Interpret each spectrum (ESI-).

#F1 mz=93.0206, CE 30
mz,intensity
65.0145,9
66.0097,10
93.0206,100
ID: Likely formula C3H2N4 ([M-H]-, ion C3HN4-). Retention time: 2.1 min.
Possible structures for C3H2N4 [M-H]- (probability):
- 2H-triazole-4-carbonitrile, N#Cc1cn[nH]n1, p=0.24
- hydrazonomalononitrile, N#CC(C#N)=NN, p=0.10
- 1H-1,2,4-triazole-5-carbonitrile, N#Cc1ncn[nH]1, p=0.09
- something else, p=0.57

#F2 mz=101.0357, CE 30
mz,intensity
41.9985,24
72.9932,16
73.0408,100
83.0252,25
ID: Likely formula C3H6N2O2 ([M-H]-, ion C3H5N2O2-). Retention time: 2.0 min.
Possible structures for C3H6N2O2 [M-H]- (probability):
- 2-formamidoacetamide, NC(=O)CNC=O, p=0.31
- something else, p=0.69
Peak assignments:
- 41.9985 = CNO- (loss of C2H5NO)
- 73.0408 = C2H5N2O- (loss of CO)
- 83.0252 = C3H3N2O- (loss of H2O)

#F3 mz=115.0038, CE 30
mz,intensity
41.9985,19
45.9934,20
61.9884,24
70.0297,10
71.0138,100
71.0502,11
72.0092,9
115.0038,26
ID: Ion formula C4H3O4-; adduct and structure open. Retention time: 2.1 min.
Peak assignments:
- 71.0138 = C3H3O2- (loss of CO2)
- 115.0038 = C4H3O4- precursor

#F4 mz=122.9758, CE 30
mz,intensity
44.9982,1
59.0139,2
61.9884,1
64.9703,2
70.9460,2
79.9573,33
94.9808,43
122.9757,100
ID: Likely formula C2H4O4S ([M-H]-, ion C2H3O4S-). Retention time: 2.0 min.
Possible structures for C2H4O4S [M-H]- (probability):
- Sulfoacetaldehyde, O=CCS(=O)(=O)O, p=0.48
- oxirane-2-sulfonic acid, O=S(=O)(O)C1CO1, p=0.04
- something else, p=0.48
Peak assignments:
- 59.0139 = C2H3O2- (loss of O2S)
- 64.9703 = HO2S- (loss of C2H2O2)
- 94.9808 = CH3O3S- (loss of CO)
- 122.9757 = C2H3O4S- precursor

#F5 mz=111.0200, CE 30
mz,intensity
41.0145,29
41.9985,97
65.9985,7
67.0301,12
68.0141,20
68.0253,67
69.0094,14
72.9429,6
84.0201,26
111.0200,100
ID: Ion formula C4H3N2O2-; adduct and structure open. Retention time: 1.9 min.
Peak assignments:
- 41.9985 = CNO- (loss of C3H3NO)
- 65.9985 = C3NO- (loss of CH3NO)
- 67.0301 = C3H3N2- (loss of CO2)
- 68.0141 = C3H2NO- (loss of HNCO)
- 69.0094 = C2HN2O- (loss of C2H2O)
- 111.0200 = C4H3N2O2- precursor

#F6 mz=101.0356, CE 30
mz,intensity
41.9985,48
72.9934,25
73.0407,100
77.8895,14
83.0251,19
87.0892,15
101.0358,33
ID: Ion formula C3H5N2O2-; adduct and structure open. Retention time: 1.9 min.
Peak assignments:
- 41.9985 = CNO- (loss of C2H5NO)
- 73.0407 = C2H5N2O- (loss of CO)
- 83.0251 = C3H3N2O- (loss of H2O)
- 101.0358 = C3H5N2O2- precursor

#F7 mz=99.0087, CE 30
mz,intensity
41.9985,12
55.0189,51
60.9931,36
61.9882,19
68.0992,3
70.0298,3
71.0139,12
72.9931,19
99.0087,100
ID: Ion formula C4H3O3-; adduct and structure open. Retention time: 2.1 min.
Peak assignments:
- 55.0189 = C3H3O- (loss of CO2)
- 60.9931 = CHO3- (loss of C3H2)
- 71.0139 = C3H3O2- (loss of CO)
- 72.9931 = C2HO3- (loss of C2H2)
- 99.0087 = C4H3O3- precursor

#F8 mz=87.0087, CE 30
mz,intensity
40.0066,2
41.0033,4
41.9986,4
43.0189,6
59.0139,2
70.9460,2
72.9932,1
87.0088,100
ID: Ion formula C3H3O3-; adduct and structure open. Retention time: 1.9 min.
Peak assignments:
- 41.0033 = C2HO- (loss of CH2O2)
- 43.0189 = C2H3O- (loss of CO2)
- 59.0139 = C2H3O2- (loss of CO)
- 72.9932 = C2HO3- (loss of CH2)
- 87.0088 = C3H3O3- precursor

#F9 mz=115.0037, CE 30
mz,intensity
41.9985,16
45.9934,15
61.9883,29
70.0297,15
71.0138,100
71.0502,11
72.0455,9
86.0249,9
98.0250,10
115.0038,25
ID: Ion formula C4H3O4-; adduct and structure open. Retention time: 1.9 min.
Peak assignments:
- 71.0138 = C3H3O2- (loss of CO2)
- 115.0038 = C4H3O4- precursor

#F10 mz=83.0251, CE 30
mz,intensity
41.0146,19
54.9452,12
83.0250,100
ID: Ion formula C3H3N2O-; adduct and structure open. This ion alone may not settle the call. Retention time: 2.0 min.

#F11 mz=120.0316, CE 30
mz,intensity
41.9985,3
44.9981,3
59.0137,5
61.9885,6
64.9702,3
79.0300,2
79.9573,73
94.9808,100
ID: Not annotated. Retention time: 1.9 min.

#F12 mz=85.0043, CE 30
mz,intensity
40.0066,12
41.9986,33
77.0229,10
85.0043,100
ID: Ion formula C2HN2O2-; adduct and structure open. Retention time: 1.9 min.
Peak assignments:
- 41.9986 = CNO- (loss of HNCO)
- 85.0043 = C2HN2O2- precursor

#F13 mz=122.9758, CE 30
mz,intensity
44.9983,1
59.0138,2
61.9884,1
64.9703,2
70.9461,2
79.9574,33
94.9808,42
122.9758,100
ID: Likely formula C2H4O4S ([M-H]-, ion C2H3O4S-). Retention time: 2.1 min.
Possible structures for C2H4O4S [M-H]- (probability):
- Sulfoacetaldehyde, O=CCS(=O)(=O)O, p=0.48
- oxirane-2-sulfonic acid, O=S(=O)(O)C1CO1, p=0.04
- something else, p=0.48
Peak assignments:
- 59.0138 = C2H3O2- (loss of O2S)
- 64.9703 = HO2S- (loss of C2H2O2)
- 94.9808 = CH3O3S- (loss of CO)
- 122.9758 = C2H3O4S- precursor

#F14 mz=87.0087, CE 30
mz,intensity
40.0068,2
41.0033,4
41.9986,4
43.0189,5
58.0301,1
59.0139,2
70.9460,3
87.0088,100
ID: Ion formula C3H3O3-; adduct and structure open. Retention time: 2.0 min.
Peak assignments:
- 41.0033 = C2HO- (loss of CH2O2)
- 43.0189 = C2H3O- (loss of CO2)
- 59.0139 = C2H3O2- (loss of CO)
- 87.0088 = C3H3O3- precursor

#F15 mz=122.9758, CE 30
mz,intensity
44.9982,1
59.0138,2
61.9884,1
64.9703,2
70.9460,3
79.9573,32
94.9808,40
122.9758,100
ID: Likely formula C2H4O4S ([M-H]-, ion C2H3O4S-). Retention time: 2.2 min.
Possible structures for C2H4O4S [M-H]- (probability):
- Sulfoacetaldehyde, O=CCS(=O)(=O)O, p=0.48
- oxirane-2-sulfonic acid, O=S(=O)(O)C1CO1, p=0.04
- something else, p=0.48
Peak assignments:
- 59.0138 = C2H3O2- (loss of O2S)
- 64.9703 = HO2S- (loss of C2H2O2)
- 94.9808 = CH3O3S- (loss of CO)
- 122.9758 = C2H3O4S- precursor

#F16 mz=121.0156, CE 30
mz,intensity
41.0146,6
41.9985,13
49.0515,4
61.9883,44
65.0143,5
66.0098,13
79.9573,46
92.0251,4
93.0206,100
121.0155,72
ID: No confident match or formula. Retention time: 1.9 min.

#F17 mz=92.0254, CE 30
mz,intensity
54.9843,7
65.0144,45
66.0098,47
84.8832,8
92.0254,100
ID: Likely formula C4H3N3 ([M-H]-, ion C4H2N3-). Retention time: 2.0 min.
Peak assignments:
- 65.0144 = C3HN2- (loss of HCN)
- 92.0254 = C4H2N3- precursor

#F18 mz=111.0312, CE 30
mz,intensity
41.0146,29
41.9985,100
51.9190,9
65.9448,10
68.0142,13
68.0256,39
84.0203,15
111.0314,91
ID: Ion formula C3H3N4O-; adduct and structure open. Retention time: 1.9 min.
Peak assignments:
- 41.9985 = CNO- (loss of C2H3N3)
- 111.0314 = C3H3N4O- precursor

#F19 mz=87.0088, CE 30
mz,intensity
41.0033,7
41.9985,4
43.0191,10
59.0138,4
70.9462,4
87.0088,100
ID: Ion formula C3H3O3-; adduct and structure open. Retention time: 2.1 min.
Peak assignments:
- 41.0033 = C2HO- (loss of CH2O2)
- 43.0191 = C2H3O- (loss of CO2)
- 59.0138 = C2H3O2- (loss of CO)
- 87.0088 = C3H3O3- precursor

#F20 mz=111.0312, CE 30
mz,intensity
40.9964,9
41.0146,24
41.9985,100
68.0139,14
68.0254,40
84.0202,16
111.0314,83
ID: Ion formula C3H3N4O-; adduct and structure open. Retention time: 2.0 min.
Peak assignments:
- 41.9985 = CNO- (loss of C2H3N3)
- 111.0314 = C3H3N4O- precursor

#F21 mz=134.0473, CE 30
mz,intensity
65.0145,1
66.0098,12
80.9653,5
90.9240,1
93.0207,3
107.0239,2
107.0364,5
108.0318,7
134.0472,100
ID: Likely formula C5H5N5 ([M-H]-, ion C5H4N5-). Retention time: 2.1 min.
Peak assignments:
- 65.0145 = C3HN2- (loss of C2H3N3)
- 107.0364 = C4H3N4- (loss of HCN)
- 134.0472 = C5H4N5- precursor

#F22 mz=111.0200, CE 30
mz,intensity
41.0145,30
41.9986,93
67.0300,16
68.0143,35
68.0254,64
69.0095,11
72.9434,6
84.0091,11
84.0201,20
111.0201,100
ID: Ion formula C4H3N2O2-; adduct and structure open. Retention time: 2.1 min.
Peak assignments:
- 41.9986 = CNO- (loss of C3H3NO)
- 67.0300 = C3H3N2- (loss of CO2)
- 68.0143 = C3H2NO- (loss of HNCO)
- 69.0095 = C2HN2O- (loss of C2H2O)
- 84.0091 = C3H2NO2- (loss of HCN)
- 111.0201 = C4H3N2O2- precursor

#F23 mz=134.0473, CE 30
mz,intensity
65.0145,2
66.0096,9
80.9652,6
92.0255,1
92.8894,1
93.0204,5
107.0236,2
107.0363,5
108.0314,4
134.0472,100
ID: Likely formula C5H5N5 ([M-H]-, ion C5H4N5-). Retention time: 2.0 min.
Peak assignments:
- 65.0145 = C3HN2- (loss of C2H3N3)
- 92.0255 = C4H2N3- (loss of CH2N2)
- 107.0363 = C4H3N4- (loss of HCN)
- 134.0472 = C5H4N5- precursor

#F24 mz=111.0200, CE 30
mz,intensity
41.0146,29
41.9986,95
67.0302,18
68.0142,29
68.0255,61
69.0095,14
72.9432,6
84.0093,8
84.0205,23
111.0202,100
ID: Ion formula C4H3N2O2-; adduct and structure open. Retention time: 2.0 min.
Peak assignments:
- 41.9986 = CNO- (loss of C3H3NO)
- 67.0302 = C3H3N2- (loss of CO2)
- 68.0142 = C3H2NO- (loss of HNCO)
- 69.0095 = C2HN2O- (loss of C2H2O)
- 84.0093 = C3H2NO2- (loss of HCN)
- 111.0202 = C4H3N2O2- precursor

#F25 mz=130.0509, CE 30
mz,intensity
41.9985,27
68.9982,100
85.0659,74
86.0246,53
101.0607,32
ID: Ion formula C5H8NO3-; adduct and structure open. Retention time: 1.9 min.
Peak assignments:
- 41.9985 = CNO- (loss of C4H8O2)
- 68.9982 = C3HO2- (loss of C2H7NO)
- 86.0246 = C3H4NO2- (loss of C2H4O)

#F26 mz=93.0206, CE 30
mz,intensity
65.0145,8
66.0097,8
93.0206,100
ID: Likely formula C3H2N4 ([M-H]-, ion C3HN4-). Retention time: 2.0 min.
Possible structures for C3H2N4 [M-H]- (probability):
- 2H-triazole-4-carbonitrile, N#Cc1cn[nH]n1, p=0.24
- hydrazonomalononitrile, N#CC(C#N)=NN, p=0.10
- 1H-1,2,4-triazole-5-carbonitrile, N#Cc1ncn[nH]1, p=0.09
- something else, p=0.57

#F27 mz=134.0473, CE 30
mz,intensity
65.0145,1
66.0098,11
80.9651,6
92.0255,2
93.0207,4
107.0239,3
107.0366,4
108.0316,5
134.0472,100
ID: Likely formula C5H5N5 ([M-H]-, ion C5H4N5-). Retention time: 1.9 min.
Peak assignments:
- 65.0145 = C3HN2- (loss of C2H3N3)
- 92.0255 = C4H2N3- (loss of CH2N2)
- 107.0366 = C4H3N4- (loss of HCN)
- 134.0472 = C5H4N5- precursor

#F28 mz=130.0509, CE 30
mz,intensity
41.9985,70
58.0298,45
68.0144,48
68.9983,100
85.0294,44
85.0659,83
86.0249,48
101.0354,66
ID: Ion formula C5H8NO3-; adduct and structure open. Retention time: 2.1 min.
Peak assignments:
- 41.9985 = CNO- (loss of C4H8O2)
- 58.0298 = C2H4NO- (loss of C3H4O2)
- 68.0144 = C3H2NO- (loss of C2H6O2)
- 68.9983 = C3HO2- (loss of C2H7NO)
- 85.0294 = C4H5O2- (loss of CH3NO)
- 86.0249 = C3H4NO2- (loss of C2H4O)

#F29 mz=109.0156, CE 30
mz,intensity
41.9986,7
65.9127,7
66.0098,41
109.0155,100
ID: Likely formula C3H2N4O ([M-H]-, ion C3HN4O-). Retention time: 1.9 min.
Peak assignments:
- 41.9986 = CNO- (loss of C2HN3)
- 109.0155 = C3HN4O- precursor

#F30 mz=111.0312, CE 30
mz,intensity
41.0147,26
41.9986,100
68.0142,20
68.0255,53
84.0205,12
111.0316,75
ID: Ion formula C3H3N4O-; adduct and structure open. Retention time: 2.1 min.
Peak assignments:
- 41.9986 = CNO- (loss of C2H3N3)
- 111.0316 = C3H3N4O- precursor

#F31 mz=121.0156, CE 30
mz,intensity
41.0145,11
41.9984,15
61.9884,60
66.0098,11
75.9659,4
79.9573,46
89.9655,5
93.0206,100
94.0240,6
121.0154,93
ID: Unknown. Retention time: 2.0 min.

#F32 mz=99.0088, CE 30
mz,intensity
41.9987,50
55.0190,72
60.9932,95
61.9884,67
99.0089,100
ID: Ion formula C4H3O3-; adduct and structure open. Retention time: 2.0 min.
Peak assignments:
- 55.0190 = C3H3O- (loss of CO2)
- 60.9932 = CHO3- (loss of C3H2)
- 99.0089 = C4H3O3- precursor

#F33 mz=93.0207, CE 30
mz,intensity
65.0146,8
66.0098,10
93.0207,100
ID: Likely formula C3H2N4 ([M-H]-, ion C3HN4-). Retention time: 1.9 min.
Possible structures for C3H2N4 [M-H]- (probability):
- 2H-triazole-4-carbonitrile, N#Cc1cn[nH]n1, p=0.24
- hydrazonomalononitrile, N#CC(C#N)=NN, p=0.10
- 1H-1,2,4-triazole-5-carbonitrile, N#Cc1ncn[nH]1, p=0.09
- something else, p=0.57

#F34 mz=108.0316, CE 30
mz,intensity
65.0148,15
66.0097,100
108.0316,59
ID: Likely formula C3H3N5 ([M-H]-, ion C3H2N5-). Retention time: 1.9 min.

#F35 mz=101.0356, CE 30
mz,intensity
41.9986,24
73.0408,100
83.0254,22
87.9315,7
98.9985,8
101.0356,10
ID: Ion formula C3H5N2O2-; adduct and structure open. Retention time: 2.1 min.
Peak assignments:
- 41.9986 = CNO- (loss of C2H5NO)
- 73.0408 = C2H5N2O- (loss of CO)
- 83.0254 = C3H3N2O- (loss of H2O)
- 101.0356 = C3H5N2O2- precursor

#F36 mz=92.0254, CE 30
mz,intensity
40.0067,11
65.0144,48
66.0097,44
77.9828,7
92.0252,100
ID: Likely formula C4H3N3 ([M-H]-, ion C4H2N3-). Retention time: 1.9 min.
Peak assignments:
- 65.0144 = C3HN2- (loss of HCN)
- 92.0252 = C4H2N3- precursor

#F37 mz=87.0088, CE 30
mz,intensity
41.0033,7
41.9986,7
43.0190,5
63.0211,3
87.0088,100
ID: Ion formula C3H3O3-; adduct and structure open. Retention time: 2.1 min.
Peak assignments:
- 41.0033 = C2HO- (loss of CH2O2)
- 43.0190 = C2H3O- (loss of CO2)
- 87.0088 = C3H3O3- precursor

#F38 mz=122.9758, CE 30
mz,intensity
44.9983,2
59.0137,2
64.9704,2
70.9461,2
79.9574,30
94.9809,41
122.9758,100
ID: Likely formula C2H4O4S ([M-H]-, ion C2H3O4S-). Retention time: 1.9 min.
Possible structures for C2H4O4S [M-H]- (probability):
- Sulfoacetaldehyde, O=CCS(=O)(=O)O, p=0.48
- oxirane-2-sulfonic acid, O=S(=O)(O)C1CO1, p=0.04
- something else, p=0.48
Peak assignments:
- 64.9704 = HO2S- (loss of C2H2O2)
- 94.9809 = CH3O3S- (loss of CO)
- 122.9758 = C2H3O4S- precursor

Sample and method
MS platform: Thermo Orbitrap Exploris 120
Run type: pooled QC
Sample metadata: chromatography: HILIC; ACQUITY UPLC BEH Amide (150 x 2.1 mm, 1.7 μm); material: Tumor cells
Project: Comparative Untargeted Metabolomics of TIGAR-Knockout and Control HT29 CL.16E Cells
